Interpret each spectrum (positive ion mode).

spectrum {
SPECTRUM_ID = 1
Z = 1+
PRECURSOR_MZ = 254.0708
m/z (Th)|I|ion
84.081|7|C5H10N+
87.044|2|
88.076|3|
89.060|2|
98.096|1|
102.091|76|
103.039|1|
130.069|2|
148.079|3|
162.041|2|
180.051|8|C6H6N5O2+ loss of C3H6S
195.113|2|
236.059|2|
236.089|3|
236.125|2|
236.165|2|
237.123|2|
254.071|100|precursor
}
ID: The ion is best explained as C9H12N5O2S+. RT = 44 s

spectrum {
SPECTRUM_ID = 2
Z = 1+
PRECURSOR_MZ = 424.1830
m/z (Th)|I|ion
87.055|21|C3H7N2O+
115.050|30|C4H7N2O2+
120.081|51|C8H10N+
133.061|8|C4H9N2O3+
144.081|6|C10H10N+
162.092|13|C10H12NO+
177.103|4|C10H13N2O+
190.082|16|C6H12N3O4+
205.097|5|C11H13N2O2+
207.113|100|C11H15N2O2+
235.108|21|C12H15N2O3+
274.118|2|
292.129|5|C14H18N3O4+
389.131|3|
406.110|3|
406.164|3|
407.106|3|
407.148|3|
}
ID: Ion C18H26N5O7+, likely [M+H]+ of C18H25N5O7; structure open. RT = 127 s.
Ranked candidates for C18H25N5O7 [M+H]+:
- 17% NC(CO)C(=O)NC(Cc1ccccc1)C(=O)NCC(=O)NCC(=O)NCC(=O)O (in silico)
- 83% not listed

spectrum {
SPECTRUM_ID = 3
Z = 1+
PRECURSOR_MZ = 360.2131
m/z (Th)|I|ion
82.065|1|
86.097|2|
110.060|2|
126.092|1|
154.086|51|C8H12NO2+
171.113|5|C8H15N2O2+
172.097|100|C8H14NO3+
185.165|1|
189.124|6|C8H17N2O3+
214.155|1|
325.093|1|
342.203|6|C16H28N3O5+ loss of H2O
343.187|6|C16H27N2O6+ loss of NH3
360.214|57|precursor
}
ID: Best ion formula, uncertain: C16H30N3O6+. RT = 133 s

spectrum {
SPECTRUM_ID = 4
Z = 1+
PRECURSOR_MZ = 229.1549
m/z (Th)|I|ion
79.055|9|C6H7+
84.045|14|C4H6NO+
86.097|26|C5H12N+
91.054|8|C7H7+
93.070|26|C7H9+
105.070|6|C8H9+
107.086|11|C8H11+
109.065|10|C7H9O+
116.071|34|C5H10NO2+
118.086|10|C5H12NO2+
121.101|46|C9H13+
123.080|7|C8H11O+
139.021|7|
149.096|9|C10H13O+ loss of CH8N2O2
151.076|6|C9H11O2+ loss of C2H10N2O
183.113|25|C9H15N2O2+ loss of C2H6O
183.149|6|C10H19N2O+ loss of CH2O2
229.155|100|precursor
}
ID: Best ion formula, uncertain: C11H21N2O3+. RT = 134 s

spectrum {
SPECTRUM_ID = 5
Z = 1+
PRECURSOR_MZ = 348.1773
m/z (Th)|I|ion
86.097|16|C5H12N+
102.055|11|C4H8NO2+
126.055|38|C6H8NO2+
132.102|16|C6H14NO2+
144.066|10|C6H10NO3+
154.050|34|C7H8NO3+
171.077|32|C7H11N2O3+
189.087|100|C7H13N2O4+
197.129|6|C10H17N2O2+
217.082|73|C8H13N2O5+
243.135|10|C11H19N2O4+
267.087|7|
271.082|7|
285.096|6|
295.082|7|
295.119|9|
313.093|10|
313.129|6|
}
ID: Ion C14H26N3O7+, likely [M+H]+ of C14H25N3O7; structure open. RT = 146 s

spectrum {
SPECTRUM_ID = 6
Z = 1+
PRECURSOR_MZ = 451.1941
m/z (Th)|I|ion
115.050|10|C4H7N2O2+
120.081|100|C8H10N+
127.050|5|C5H7N2O2+
133.061|4|
172.072|7|C6H10N3O3+
177.103|20|C10H13N2O+
205.098|10|C11H13N2O2+
217.098|8|C12H13N2O2+
223.109|4|
229.094|4|
274.119|8|C14H16N3O3+
280.129|6|C13H18N3O4+
291.145|24|C14H19N4O3+
319.141|9|C15H19N4O4+
348.167|10|C16H22N5O4+
376.162|6|C17H22N5O5+ loss of C2H5NO2
433.115|4|
433.185|5|C19H25N6O6+ loss of H2O
}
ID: Ion C19H27N6O7+, likely [M+H]+ of C19H26N6O7; structure open. RT = 148 s.
Ranked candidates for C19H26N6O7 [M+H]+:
- 14% NCC(=O)NCC(=O)NCC(=O)NC(Cc1ccccc1)C(=O)NCC(=O)NCC(=O)O
- 4% NC(Cc1ccccc1)C(=O)NCC(=O)NCC(=O)NCC(=O)NCC(=O)NCC(=O)O
- 82% not listed

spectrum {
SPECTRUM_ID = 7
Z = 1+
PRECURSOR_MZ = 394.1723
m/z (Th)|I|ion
87.055|3|
114.091|4|
115.050|7|C4H7N2O2+
120.081|100|C8H10N+
127.050|3|
172.072|6|C6H10N3O3+
177.103|20|C10H13N2O+
205.098|7|C11H13N2O2+
217.098|4|C12H13N2O2+
223.108|9|C11H15N2O3+
262.118|3|
273.136|2|
274.119|2|
280.130|4|
291.145|16|C14H19N4O3+
319.141|4|C15H19N4O4+ loss of C2H5NO2
376.155|6|
377.132|3|
}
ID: Ion C17H24N5O6+, likely [M+H]+ of C17H23N5O6; structure open. RT = 150 s.
Ranked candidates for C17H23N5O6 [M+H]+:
- 22% NCC(=O)NCC(=O)NCC(=O)NC(Cc1ccccc1)C(=O)NCC(=O)O (in silico)
- 78% not listed

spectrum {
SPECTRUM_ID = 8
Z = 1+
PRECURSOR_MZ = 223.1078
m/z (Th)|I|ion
99.044|10|C5H7O2+
103.054|2|
105.070|6|C8H9+
117.055|2|
120.081|100|C8H10N+
131.049|2|
133.065|23|C9H9O+ loss of C2H6N2O2
134.018|4|
149.023|2|
149.060|2|
149.082|2|
161.060|9|C10H9O2+ loss of CH6N2O
166.086|61|C9H12NO2+ loss of C2H3NO
177.102|21|C10H13N2O+ loss of CH2O2
179.070|2|
205.102|3|
205.137|2|
223.107|14|precursor
}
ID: The ion is C11H15N2O3+. RT = 150 s

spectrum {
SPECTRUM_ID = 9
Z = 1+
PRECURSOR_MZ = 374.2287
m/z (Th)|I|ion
89.060|6|C4H9O2+
133.086|7|C6H13O3+
154.086|75|C8H12NO2+
171.113|6|C8H15N2O2+
172.097|67|C8H14NO3+
186.113|100|C9H16NO3+
203.139|6|C9H19N2O3+
275.092|5|
293.103|8|
311.114|6|
321.098|9|
321.134|6|
339.109|15|
339.145|4|
356.220|6|
357.117|6|
357.203|9|C17H29N2O6+ loss of NH3
374.231|73|precursor
}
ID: The ion is C17H32N3O6+. RT = 188 s

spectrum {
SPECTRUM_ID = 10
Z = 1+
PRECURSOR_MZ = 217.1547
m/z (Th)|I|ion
84.045|26|C4H6NO+
88.112|100|C5H14N+
93.070|7|C7H9+
95.049|5|C6H7O+
95.086|7|C7H11+
97.065|4|C6H9O+
107.086|5|C8H11+
109.065|4|C7H9O+
109.101|4|C8H13+
111.081|4|
123.080|5|C8H11O+ loss of C2H10N2O2
130.050|17|C5H8NO3+ loss of C5H13N
142.059|5|
158.060|25|
171.149|20|C9H19N2O+ loss of CH2O2
198.951|4|
200.128|84|C10H18NO3+ loss of NH3
217.156|21|precursor
}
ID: Ion C10H21N2O3+, likely [M+H]+ of C10H20N2O3; structure open. Likely class: Carboxylic acids and derivatives. RT = 192 s.
Ranked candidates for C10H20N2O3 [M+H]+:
- 17% 2-amino-5-oxo-5-(pentylamino)pentanoic acid, CCCCCNC(=O)CCC(N)C(=O)O
- 8% CC(C)CCNC(=O)CCC(N)C(=O)O (in silico)
- 5% 2-amino-5-(2-methylbutylamino)-5-oxopentanoic acid, CCC(C)CNC(=O)CCC(N)C(=O)O (in silico)
- 70% not listed

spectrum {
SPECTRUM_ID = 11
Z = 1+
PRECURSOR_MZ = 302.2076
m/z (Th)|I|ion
86.097|63|C5H12N+
97.065|2|
99.044|2|
107.086|1|
114.091|3|
132.102|14|C6H14NO2+
143.118|100|C7H15N2O+
171.113|20|C8H15N2O2+
203.107|1|
207.102|1|
221.117|2|
231.138|1|
249.112|4|
249.148|3|
267.123|8|
267.158|2|
285.133|2|
302.211|10|precursor
}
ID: Ion C14H28N3O4+, likely [M+H]+ of C14H27N3O4; structure open. RT = 255 s.
Ranked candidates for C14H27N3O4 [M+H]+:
- 17% Gly-Ile-Ile, CCC(C)C(NC(=O)C(NC(=O)CN)C(C)CC)C(=O)O
- 5% Gly-Leu-Ile, CCC(C)C(NC(=O)C(CC(C)C)NC(=O)CN)C(=O)O
- 4% Gly-Ile-Leu, CCC(C)C(NC(=O)CN)C(=O)NC(CC(C)C)C(=O)O
- 74% not listed

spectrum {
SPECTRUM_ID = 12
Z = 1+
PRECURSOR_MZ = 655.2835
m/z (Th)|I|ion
120.081|100|C8H10N+
177.102|38|C10H13N2O+
189.102|10|C11H13N2O+
205.097|15|C11H13N2O2+
217.097|17|C12H13N2O2+
223.108|14|C11H15N2O3+
229.094|9|C8H13N4O4+
274.119|17|C14H16N3O3+
279.150|9|C18H19N2O+
291.145|13|
319.140|8|C15H19N4O4+
331.140|12|
348.168|19|C16H22N5O4+
376.163|13|C17H22N5O5+
405.189|8|C18H25N6O5+
415.172|10|
433.182|8|C19H25N6O6+
562.241|16|C28H32N7O6+ loss of C2H7NO3
}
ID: Ion C30H39N8O9+, likely [M+H]+ of C30H38N8O9; structure open. RT = 256 s

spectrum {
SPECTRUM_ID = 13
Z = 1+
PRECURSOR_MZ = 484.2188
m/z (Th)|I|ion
120.081|100|C8H10N+
177.103|37|C10H13N2O+
205.098|37|C11H13N2O2+
223.109|23|C11H15N2O3+
262.119|29|C13H16N3O3+
280.130|6|C13H18N3O4+
357.134|7|
367.157|6|C23H19N4O+
381.193|17|C21H25N4O3+
385.124|11|
385.171|9|
403.137|13|
413.165|7|
421.151|8|C22H21N4O5+ loss of C2H9NO
431.124|12|
431.185|9|
449.140|22|
467.153|6|
}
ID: Ion C24H30N5O6+, likely [M+H]+ of C24H29N5O6; structure open. RT = 261 s

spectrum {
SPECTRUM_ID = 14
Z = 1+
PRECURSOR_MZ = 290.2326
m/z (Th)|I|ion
93.070|11|C7H9+
95.086|7|C7H11+
105.070|10|C8H9+
107.086|12|C8H11+
119.086|17|C9H11+
121.101|38|C9H13+
123.117|5|C9H15+
133.101|6|C10H13+
145.101|5|C11H13+
147.117|4|C11H15+
159.117|5|C12H15+
161.133|100|C12H17+
179.143|26|C12H19O+
201.164|13|C15H21+ loss of H11NO4
219.174|22|C15H23O+ loss of H9NO3
237.112|5|
237.185|4|C15H25O2+ loss of 2 H2O + NH3
255.123|6|
}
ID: Ion C15H32NO4+, likely [M+NH4]+ of C15H28O4; structure open. RT = 262 s

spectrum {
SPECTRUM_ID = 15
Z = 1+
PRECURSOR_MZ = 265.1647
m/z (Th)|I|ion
85.029|9|C4H5O2+
91.039|5|C3H7O3+
99.044|5|C5H7O2+
107.086|5|C8H11+
109.065|6|C7H9O+
113.060|44|C6H9O2+
117.091|19|C6H13O2+
119.086|5|C9H11+
131.070|100|C6H11O3+
151.076|5|C9H11O2+
159.117|5|
161.096|6|C11H13O+
187.112|5|
189.112|6|C9H17O4+ loss of C3H8O2
203.107|8|
205.122|5|
247.134|6|
248.129|6|
}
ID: Ion C12H25O6+, likely [M+H]+ of C12H24O6; structure open. RT = 270 s

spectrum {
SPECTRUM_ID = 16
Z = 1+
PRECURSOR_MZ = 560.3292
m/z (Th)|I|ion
86.097|64|C5H12N+
129.066|10|C5H9N2O2+
145.097|6|C6H13N2O2+
171.077|21|C7H11N2O3+
173.056|3|
185.165|18|C10H21N2O+
187.108|3|
189.087|26|C7H13N2O4+
213.160|10|C11H21N2O2+
217.082|100|C8H13N2O5+
245.186|24|C12H25N2O3+
270.145|5|C12H20N3O4+
288.156|9|C12H22N3O5+
298.138|2|
316.151|89|C13H22N3O6+
383.228|3|
401.240|8|C18H33N4O6+
429.235|12|C19H33N4O7+
}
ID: Ion C25H46N5O9+, likely [M+H]+ of C25H45N5O9; structure open. RT = 280 s

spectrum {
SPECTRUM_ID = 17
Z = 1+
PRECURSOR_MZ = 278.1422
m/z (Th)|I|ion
81.070|6|C6H9+
93.070|6|C7H9+
95.086|4|
98.096|3|
105.070|14|C8H9+
107.086|5|C8H11+
109.101|27|C8H13+
113.060|14|C6H9O2+
119.086|22|C9H11+
121.101|40|C9H13+
135.117|9|C10H15+
160.097|4|
161.133|58|
179.143|11|C12H19O+ loss of H5NO3S
201.095|7|C10H17O2S+ loss of C2H7NO2
243.105|35|C12H19O3S+ loss of H2O + NH3
261.116|100|C12H21O4S+ loss of NH3
278.143|6|precursor
}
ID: Ion C12H24NO4S+, likely [M+NH4]+ of C12H20O4S; structure open. RT = 336 s

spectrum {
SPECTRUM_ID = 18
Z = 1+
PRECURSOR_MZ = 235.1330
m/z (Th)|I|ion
107.086|35|C8H11+
109.065|23|C7H9O+
119.086|23|C9H11+
121.101|28|C9H13+
123.080|30|C8H11O+
133.101|27|C10H13+
135.081|61|C9H11O+
137.060|26|C8H9O2+ loss of C6H10O
147.117|26|C11H15+ loss of C3H4O3
149.096|24|C10H13O+ loss of C4H6O2
151.076|27|C9H11O2+ loss of C5H8O
163.076|31|C10H11O2+ loss of C4H8O
163.112|32|C11H15O+ loss of C3H4O2
175.112|44|C12H15O+ loss of C2H4O2
193.122|25|
217.123|46|C14H17O2+ loss of H2O
217.159|27|
235.133|100|precursor
}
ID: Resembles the [M+H]+ spectrum of Eremofortin B (C=C(C)C1CC2(C)C(=CC1=O)C1OC1C(O)C2C, m/z 249.1485); the precursor differs by -CH2. 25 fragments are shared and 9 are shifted. So [M+H]+ of C14H18O3. The scaffold is a hypothesis. RT = 373 s

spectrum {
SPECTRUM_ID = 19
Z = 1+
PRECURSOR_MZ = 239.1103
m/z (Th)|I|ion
95.049|8|C6H7O+
99.044|5|C5H7O2+
133.101|5|C10H13+
157.101|22|C12H13+ loss of CH6O2S
161.133|6|C12H17+ loss of CH2O2S
162.050|7|
163.058|11|C10H11S+ loss of C3H8O2
165.037|14|C9H9OS+ loss of C4H10O
171.117|5|C13H15+ loss of H4O2S
172.125|100|C13H16+•
177.073|33|C11H13S+ loss of C2H6O2
179.107|6|C11H15O2+ loss of C2H4S
191.089|21|C12H15S+ loss of CH4O2
203.089|8|C13H15S+ loss of 2 H2O
203.143|7|
221.100|73|C13H17OS+ loss of H2O
221.153|13|
239.110|9|precursor
}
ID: The ion is C13H19O2S+. RT = 390 s

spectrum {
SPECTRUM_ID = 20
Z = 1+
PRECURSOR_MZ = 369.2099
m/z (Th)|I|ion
95.049|11|C6H7O+
95.086|11|C7H11+
97.065|14|C6H9O+
99.044|14|C5H7O2+
107.086|13|C8H11+
109.065|11|C7H9O+
123.080|12|C8H11O+
145.101|11|C11H13+
163.058|17|C10H11S+
177.074|19|C11H13S+
191.090|12|C12H15S+
205.105|19|C13H17S+
229.159|28|C16H21O+
279.142|100|C16H23O2S+ loss of C4H10O2
293.157|65|C17H25O2S+ loss of C3H8O2
333.189|15|C20H29O2S+ loss of 2 H2O
351.201|19|
369.212|60|precursor
}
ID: Precursor ion composition C20H33O4S+; no structure assigned. RT = 408 s

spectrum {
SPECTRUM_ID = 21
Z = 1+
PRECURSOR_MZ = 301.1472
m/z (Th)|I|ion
77.006|100|C2H5OS+
81.070|11|C6H9+
93.070|17|C7H9+
95.049|8|C6H7O+
95.086|10|C7H11+
97.065|10|C6H9O+
105.070|9|C8H9+
107.086|16|C8H11+
109.065|14|C7H9O+
109.101|7|C8H13+
111.081|9|C7H11O+
119.086|9|C9H11+
121.101|14|C9H13+
123.117|7|C9H15+
135.081|8|C9H11O+
145.101|7|C11H13+
147.117|8|C11H15+
301.148|44|precursor
}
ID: Formula only (level 4): ion C15H25O4S+; adduct uncertain. RT = 423 s

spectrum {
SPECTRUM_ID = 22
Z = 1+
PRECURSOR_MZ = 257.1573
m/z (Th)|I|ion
81.070|4|C6H9+
93.070|4|C7H9+
95.086|7|C7H11+
99.044|34|C5H7O2+
107.086|6|C8H11+
109.101|5|C8H13+
119.086|5|C9H11+
121.101|5|C9H13+
125.096|4|C8H13O+
133.101|4|C10H13+
135.117|4|C10H15+
147.117|6|C11H15+
161.133|3|C12H17+ loss of C2H8O2S
163.149|3|C12H19+ loss of C2H6O2S
169.122|14|C10H17O2+ loss of C4H8S
181.105|6|C11H17S+ loss of C3H8O2
212.201|4|
257.157|100|precursor
}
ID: Best ion formula, uncertain: C14H25O2S+. RT = 430 s

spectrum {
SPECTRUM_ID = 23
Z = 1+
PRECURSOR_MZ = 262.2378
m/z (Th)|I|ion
85.101|1|
86.060|1|
88.076|5|C4H10NO+
100.076|1|
104.071|1|
109.101|1|
118.086|2|C5H12NO2+
122.081|6|C4H12NO3+
149.096|1|
157.089|1|
214.217|35|C13H28NO+ loss of CH4O2
230.082|1|
244.206|1|
244.227|1|C14H30NO2+ loss of H2O
262.238|100|precursor
}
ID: The ion is C14H32NO3+. RT = 437 s

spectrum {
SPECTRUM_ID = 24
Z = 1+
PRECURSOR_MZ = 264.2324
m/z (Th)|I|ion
95.049|2|
107.086|2|
113.060|1|
114.091|1|
163.112|1|
219.175|100|C15H23O+ loss of C2H7N
229.123|1|
232.076|2|
247.134|3|
264.233|40|precursor
}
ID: The ion is C17H30NO+. RT = 469 s

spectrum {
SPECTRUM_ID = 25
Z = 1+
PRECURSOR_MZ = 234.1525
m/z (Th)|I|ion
100.076|11|C5H10NO+
118.086|2|
132.089|1|
150.100|1|
156.139|100|C9H18NO+ loss of C2H6OS
160.121|1|
174.136|2|
174.149|1|
192.147|1|
216.145|1|
234.154|4|precursor
}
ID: Best ion formula, uncertain: C11H24NO2S+. RT = 576 s

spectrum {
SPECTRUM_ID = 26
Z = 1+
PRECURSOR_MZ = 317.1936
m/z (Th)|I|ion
197.132|4|C15H17+
212.156|9|C16H20+•
214.081|4|C14H14S+•
215.089|4|C14H15S+
217.105|4|C14H17S+
227.089|7|
228.097|4|C15H16S+•
229.105|10|C15H17S+ loss of C5H12O
237.164|5|C18H21+ loss of C2H8OS
241.105|5|
242.112|4|C16H18S+•
243.120|8|C16H19S+ loss of C4H10O
245.136|6|C16H21S+ loss of C4H8O
251.180|11|C19H23+ loss of CH6OS
255.120|22|C17H19S+ loss of C3H10O
257.136|4|C17H21S+ loss of C3H8O
271.152|7|C18H23S+ loss of C2H6O
317.193|100|precursor
}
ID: Precursor ion composition C20H29OS+; no structure assigned. RT = 637 s

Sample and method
Source given for the study: environmental samples
Instrument: Q Exactive
Preparation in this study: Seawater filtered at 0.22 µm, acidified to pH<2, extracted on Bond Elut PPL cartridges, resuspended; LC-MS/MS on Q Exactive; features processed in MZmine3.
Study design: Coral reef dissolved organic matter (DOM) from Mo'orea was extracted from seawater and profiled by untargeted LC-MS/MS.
Method: Q Exactive LC-MS/MS, PPL extract
Material: seawater DOM (PPL extract)
Setting: coral reef, Mo'orea
Study: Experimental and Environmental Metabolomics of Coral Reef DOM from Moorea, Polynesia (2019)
